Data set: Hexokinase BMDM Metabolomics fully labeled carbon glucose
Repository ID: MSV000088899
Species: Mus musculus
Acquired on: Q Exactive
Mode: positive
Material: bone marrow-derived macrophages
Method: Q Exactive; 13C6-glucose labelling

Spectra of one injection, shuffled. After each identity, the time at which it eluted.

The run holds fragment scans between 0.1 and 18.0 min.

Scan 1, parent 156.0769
dominant (> 40 %): 110.0713 [C5H8N3+ histidine immonium]
intermediate (10–40 %): 58.0655 [C3H8N+ loss of C3H2N2O2], 156.0768 [precursor]
minor (≤ 10 %): 83.0604 [C4H7N2+ (*Cc1c[nH]cn1)], 93.0449, 95.0604 [C5H7N2+ loss of CH3NO2], 115.0949
Call: Best structure, with high confidence: histidine, NC(Cc1c[nH]cn1)C(=O)O (C6H9N3O2, [M+H]+). Likely class: Carboxylic acids and derivatives. tR 11.1 min.
Ranked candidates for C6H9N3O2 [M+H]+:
- 90% histidine, NC(Cc1c[nH]cn1)C(=O)O
- 10% other

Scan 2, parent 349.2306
dominant (> 40 %): 175.1190 [C6H15N4O2+]
intermediate (10–40 %): 60.0559, 70.0652 [C4H8N+], 116.0707 [C5H10NO2+]
minor (≤ 10 %): 130.0976 [C5H12N3O+], 157.1086, 158.0925 [C6H12N3O2+]
Call: Ion formula C12H29N8O4+; adduct and structure open. Likely class: Carboxylic acids and derivatives. tR 12.0 min.

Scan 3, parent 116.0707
dominant (> 40 %): 70.0652 [C4H8N+ pyrrolinium (proline/pyrrolidine immonium)]
intermediate (10–40 %): 116.0709 [precursor]
Call: Best structure, with high confidence: Proline, O=C(O)C1CCCN1 (C5H9NO2, [M+H]+). Likely class: Carboxylic acids and derivatives. tR 10.9 min.
Ranked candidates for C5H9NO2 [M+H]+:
- 97% Proline, O=C(O)C1CCCN1
- 3% other

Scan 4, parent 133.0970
dominant (> 40 %): 70.0652 [C4H8N+ loss of CH5NO2], 87.0998, 116.0707 [C5H10NO2+ loss of NH3]
intermediate (10–40 %): 86.0964, 115.0951
minor (≤ 10 %): 72.0808 [C4H10N+ loss of CH3NO2], 74.0236 [C2H4NO2+ loss of C3H9N], 88.0215, 92.0892, 115.0875 [C5H11N2O+ loss of H2O]
Call: Likely formula C5H12N2O2 ([M+H]+, ion C5H13N2O2+). tR 11.6 min.
Ranked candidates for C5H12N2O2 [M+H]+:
- 34% Ornithine, NCCCC(N)C(=O)O
- 66% other

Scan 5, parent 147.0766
dominant (> 40 %): 84.0445 [C4H6NO+ loss of CH5NO2], 130.0500 [C5H8NO3+ loss of NH3]
intermediate (10–40 %): 72.0809, 73.0842
minor (≤ 10 %): 99.0918, 101.0712 [C4H9N2O+ loss of CH2O2], 102.0550 [C4H8NO2+ loss of CH3NO], 113.1154, 123.9644, 130.1420
Call: Putatively Glutamine (C5H10N2O3, [M+H]+): C(=N)(O)CCC(N)C(=O)O Stereochemistry is not determined. tR 9.8 min.
